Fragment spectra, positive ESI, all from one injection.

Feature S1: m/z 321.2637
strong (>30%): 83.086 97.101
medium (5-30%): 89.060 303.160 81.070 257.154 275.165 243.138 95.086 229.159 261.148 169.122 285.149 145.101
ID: C17H37O5+; most likely C17H36O5 as [M+H]+. No structure assigned. Estimated probability 0.94. Retention time: 471 s.
Annotated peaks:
- 81.070: C6H9+
- 83.086: C6H11+
- 95.086: C7H11+
- 97.101: C7H13+
- 145.101: C11H13+
- 169.122: C10H17O2+

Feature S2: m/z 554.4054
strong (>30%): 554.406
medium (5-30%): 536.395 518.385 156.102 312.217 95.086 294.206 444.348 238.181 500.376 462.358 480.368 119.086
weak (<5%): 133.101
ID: C31H56NO7+; most likely C31H55NO7 as [M+H]+. No structure assigned. Estimated probability 0.87. Retention time: 469 s.
Annotated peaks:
- 95.086: C7H11+
- 119.086: C9H11+
- 133.101: C10H13+
- 156.102: C8H14NO2+
- 238.181: C14H24NO2+
- 294.206: C17H28NO3+
- 312.217: C17H30NO4+
- 444.348: C28H46NO3+
- 462.358: C28H48NO4+ loss of C3H8O3
- 480.368: C28H50NO5+ loss of C3H6O2
- 518.385: C31H52NO5+ loss of 2 H2O
- 536.395: C31H54NO6+ loss of H2O
- 554.406: precursor

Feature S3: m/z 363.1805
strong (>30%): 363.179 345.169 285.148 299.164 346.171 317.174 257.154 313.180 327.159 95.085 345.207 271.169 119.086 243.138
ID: The ion is C20H27O6+. Estimated probability 1.00. Retention time: 476 s.
Annotated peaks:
- 95.085: C7H11+
- 119.086: C9H11+
- 243.138: C16H19O2+
- 257.154: C17H21O2+
- 271.169: C18H23O2+ loss of C2H4O4
- 285.148: C18H21O3+ loss of C2H6O3
- 299.164: C19H23O3+ loss of CH2O2 + H2O
- 327.159: C20H23O4+ loss of 2 H2O
- 345.169: C20H25O5+ loss of H2O
- 363.179: precursor

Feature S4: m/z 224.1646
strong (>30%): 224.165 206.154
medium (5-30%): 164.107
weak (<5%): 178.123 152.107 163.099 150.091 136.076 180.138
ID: C13H22NO2+; most likely C13H21NO2 as [M+H]+. No structure assigned. Estimated probability 0.86. Retention time: 470 s.
Annotated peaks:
- 150.091: C9H12NO+ loss of C4H10O
- 152.107: C9H14NO+ loss of C4H8O
- 164.107: C10H14NO+ loss of C3H8O
- 178.123: C11H16NO+ loss of C2H6O
- 206.154: C13H20NO+ loss of H2O
- 224.165: precursor

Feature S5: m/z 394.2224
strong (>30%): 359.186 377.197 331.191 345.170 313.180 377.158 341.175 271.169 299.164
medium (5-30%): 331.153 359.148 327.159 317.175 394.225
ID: C21H32NO6+; most likely C21H28O6 as [M+NH4]+. No structure assigned. Estimated probability 0.99. Retention time: 470 s.
Annotated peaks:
- 271.169: C18H23O2+
- 299.164: C19H23O3+ loss of C2H9NO3
- 313.180: C20H25O3+ loss of CH7NO3
- 317.175: C19H25O4+ loss of C2H7NO2
- 327.159: C20H23O4+ loss of CH9NO2
- 331.191: C20H27O4+ loss of CH5NO2
- 341.175: C21H25O4+ loss of 2 H2O + NH3
- 345.170: C20H25O5+ loss of CH7NO
- 359.186: C21H27O5+ loss of H2O + NH3
- 377.197: C21H29O6+ loss of NH3
- 394.225: precursor

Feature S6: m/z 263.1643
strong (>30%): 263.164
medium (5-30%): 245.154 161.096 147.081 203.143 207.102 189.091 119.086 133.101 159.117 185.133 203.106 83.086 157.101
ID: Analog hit: parthenolide | C=C1C(=O)OC2C1CCC(C)=CCCC1(C)OC21 | [M+H]+ | delta +14.0157 | +CH2. 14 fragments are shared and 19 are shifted. Ion C16H23O3+, neutral C16H22O3. Treat the relationship as a lead only. Retention time: 468 s.
Annotated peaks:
- 83.086: C6H11+
- 119.086: C9H11+
- 133.101: C10H13+
- 147.081: C10H11O+
- 157.101: C12H13+
- 159.117: C12H15+
- 161.096: C11H13O+
- 185.133: C14H17+ loss of C2H6O3
- 189.091: C12H13O2+ loss of C4H10O
- 203.106: C13H15O2+ loss of C3H8O
- 203.143: C14H19O+ loss of C2H4O2
- 245.154: C16H21O2+ loss of H2O
- 263.164: precursor

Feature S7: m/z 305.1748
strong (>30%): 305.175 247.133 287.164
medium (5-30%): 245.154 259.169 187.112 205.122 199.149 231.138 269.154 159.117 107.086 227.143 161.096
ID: The ion is C18H25O4+. Estimated probability 1.00. Retention time: 472 s.
Annotated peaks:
- 107.086: C8H11+
- 159.117: C12H15+
- 161.096: C11H13O+
- 187.112: C13H15O+
- 199.149: C15H19+
- 205.122: C13H17O2+
- 227.143: C16H19O+ loss of C2H6O3
- 231.138: C15H19O2+ loss of C3H6O2
- 245.154: C16H21O2+ loss of C2H4O2
- 247.133: C15H19O3+ loss of C3H6O
- 259.169: C17H23O2+ loss of CH2O2
- 269.154: C18H21O2+ loss of 2 H2O
- 287.164: C18H23O3+ loss of H2O
- 305.175: precursor

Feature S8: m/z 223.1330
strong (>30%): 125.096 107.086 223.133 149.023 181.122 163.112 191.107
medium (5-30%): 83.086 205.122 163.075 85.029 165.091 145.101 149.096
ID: The ion is C13H19O3+. Estimated probability 1.00. Retention time: 472 s.
Annotated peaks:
- 83.086: C6H11+
- 85.029: C4H5O2+
- 107.086: C8H11+
- 125.096: C8H13O+ loss of C5H6O2
- 145.101: C11H13+ loss of C2H6O3
- 149.096: C10H13O+ loss of C3H6O2
- 163.075: C10H11O2+ loss of C3H8O
- 163.112: C11H15O+ loss of C2H4O2
- 165.091: C10H13O2+ loss of C3H6O
- 181.122: C11H17O2+ loss of C2H2O
- 191.107: C12H15O2+ loss of CH4O
- 205.122: C13H17O2+ loss of H2O
- 223.133: precursor

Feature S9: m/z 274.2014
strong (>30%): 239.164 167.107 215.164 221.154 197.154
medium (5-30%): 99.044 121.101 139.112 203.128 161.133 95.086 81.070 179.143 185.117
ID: C14H28NO4+; most likely C14H24O4 as [M+NH4]+. No structure assigned. Estimated probability 0.97. Retention time: 473 s.
Annotated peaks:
- 81.070: C6H9+
- 95.086: C7H11+
- 99.044: C5H7O2+
- 121.101: C9H13+
- 139.112: C9H15O+
- 161.133: C12H17+
- 179.143: C12H19O+ loss of C2H9NO3
- 185.117: C10H17O3+ loss of C4H11NO
- 197.154: C12H21O2+ loss of C2H7NO2
- 203.128: C10H19O4+ loss of C4H9N
- 215.164: C12H23O3+ loss of C2H5NO
- 221.154: C14H21O2+ loss of 2 H2O + NH3
- 239.164: C14H23O3+ loss of H2O + NH3

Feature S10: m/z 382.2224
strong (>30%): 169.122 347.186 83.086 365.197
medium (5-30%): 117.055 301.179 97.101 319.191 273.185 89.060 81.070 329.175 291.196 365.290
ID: C20H32NO6+; most likely C20H28O6 as [M+NH4]+. No structure assigned. Estimated probability 0.95. Retention time: 474 s.
Annotated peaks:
- 81.070: C6H9+
- 83.086: C6H11+
- 89.060: C4H9O2+
- 97.101: C7H13+
- 117.055: C5H9O3+
- 169.122: C10H17O2+
- 273.185: C18H25O2+
- 291.196: C18H27O3+ loss of C2H5NO3
- 301.179: C19H25O3+ loss of CH7NO3
- 319.191: C19H27O4+ loss of CH5NO2
- 329.175: C20H25O4+ loss of 2 H2O + NH3
- 347.186: C20H27O5+ loss of H2O + NH3
- 365.197: C20H29O6+ loss of NH3

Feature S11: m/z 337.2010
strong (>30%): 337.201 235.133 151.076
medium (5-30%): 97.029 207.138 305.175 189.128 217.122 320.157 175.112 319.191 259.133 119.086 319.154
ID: The ion is C19H29O5+. Estimated probability 1.00. Retention time: 472 s.
Annotated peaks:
- 97.029: C5H5O2+
- 119.086: C9H11+
- 151.076: C9H11O2+
- 175.112: C12H15O+
- 189.128: C13H17O+
- 207.138: C13H19O2+
- 217.122: C14H17O2+
- 235.133: C14H19O3+
- 259.133: C16H19O3+ loss of C3H10O2
- 305.175: C18H25O4+ loss of CH4O
- 319.191: C19H27O4+ loss of H2O
- 337.201: precursor

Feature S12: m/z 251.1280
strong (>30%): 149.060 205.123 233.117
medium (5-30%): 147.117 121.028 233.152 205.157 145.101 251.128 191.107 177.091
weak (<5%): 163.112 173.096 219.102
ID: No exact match. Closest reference: Terrecyclic Acid, C=C1C(=O)CC2C3CCC(C(=O)O)C12CC3(C)C ([M+H]+ 249.1485), shifted by +1.9793 (+O -CH2). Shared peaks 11, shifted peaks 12. Formula C14H18O4, [M+H]+. The formula is firmer than the structure. Retention time: 475 s.
Annotated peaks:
- 145.101: C11H13+
- 147.117: C11H15+
- 149.060: C9H9O2+
- 163.112: C11H15O+ loss of C3H4O3
- 173.096: C12H13O+ loss of C2H6O3
- 177.091: C11H13O2+ loss of C3H6O2
- 191.107: C12H15O2+ loss of C2H4O2
- 205.123: C13H17O2+ loss of CH2O2
- 233.117: C14H17O3+ loss of H2O
- 251.128: precursor

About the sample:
Source given for the study: Ocean Environmental Samples
MS platform: Q Exactive
Study design: Environmental ocean samples from the California Current Ecosystem P2107 cruise were analysed by untargeted LC-MS as part of a colimitation study. Runs include field samples, blanks, pooled QC and domoic acid-related standards.
Sample metadata: method: Q Exactive
Dataset: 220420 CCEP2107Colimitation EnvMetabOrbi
Tags: Ocean
